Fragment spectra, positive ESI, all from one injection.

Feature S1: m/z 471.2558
strong (>30%): 70.0651 [C4H8N+] 115.0866 [C5H11N2O+] 143.0815 [C6H11N2O2+] 187.1075 [C8H15N2O3+] 214.1183 [C9H16N3O3+]
medium (5-30%): 81.0227 95.1162 141.1022 [C7H13N2O+] 169.0973 [C8H13N2O2+] 240.1352 285.1552 [C12H21N4O4+ (C8H14N2O3 lost)] 322.7178
Call: Ion C20H35N6O7+, likely [M+H]+ of C20H34N6O7; structure open. Likely class: Polypeptides. (p = 0.95). Retention time: 1.8 min.
Chance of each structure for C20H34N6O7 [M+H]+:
  CC(N)C(=O)NC(C)C(=O)NC(C)C(=O)NC(C)C(=O)N1CCCC1C(=O)NC(C)C(=O)O (in silico) (21%)
  none of these (79%)

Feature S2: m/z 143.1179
strong (>30%): 86.0963 [C5H12N+ (C2H3NO lost)]
medium (5-30%): 55.0544 [C4H7+ (C3H8N2O lost)] 58.0653 [C3H8N+ (C4H7NO lost)] 69.0698 [C5H9+ (C2H6N2O lost)] 70.0651 [C4H8N+ (C3H7NO lost)] 72.0807 [C4H10N+ (C3H5NO lost)] 84.0441 [C4H6NO+ (C3H9N lost)] 97.0281 98.0598 [C5H8NO+ (C2H7N lost)] 100.1117 [C6H14N+ (HNCO lost)] 116.9716 118.9677 125.0236 126.0541
Call: Ion formula C7H15N2O+; adduct and structure open. Possibly formed in the source. (p = 0.99). Retention time: 1.8 min.

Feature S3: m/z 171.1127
strong (>30%): 72.0443 [C3H6NO+ (C5H9NO lost)] 86.0963 [C5H12N+ (C3H3NO2 lost)]
medium (5-30%): 55.0544 [C4H7+ (C4H8N2O2 lost)] 83.0852 [C6H11+ (C2H4N2O2 lost)] 89.0708 [C3H9N2O+ (C5H6O lost)] 100.1121 [C6H14N+ (C2HNO2 lost)] 143.1177 [C7H15N2O+ (CO lost)]
weak (<5%): 84.0444 91.0688 97.1005 98.0598 111.0798 126.0548 153.0658
Call: Ion formula C8H15N2O2+; adduct and structure open. (p = 1.00). Retention time: 1.8 min.

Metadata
Sample origin: Mus musculus
MS platform: Q Exactive
Study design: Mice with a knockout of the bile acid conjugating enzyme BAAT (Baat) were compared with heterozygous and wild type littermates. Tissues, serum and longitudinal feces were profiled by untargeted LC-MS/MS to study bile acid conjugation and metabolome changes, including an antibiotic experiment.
This injection: genotype: wild type; extract: 70% methanol; material: feces
Project: BAAT knockout mouse metabolome
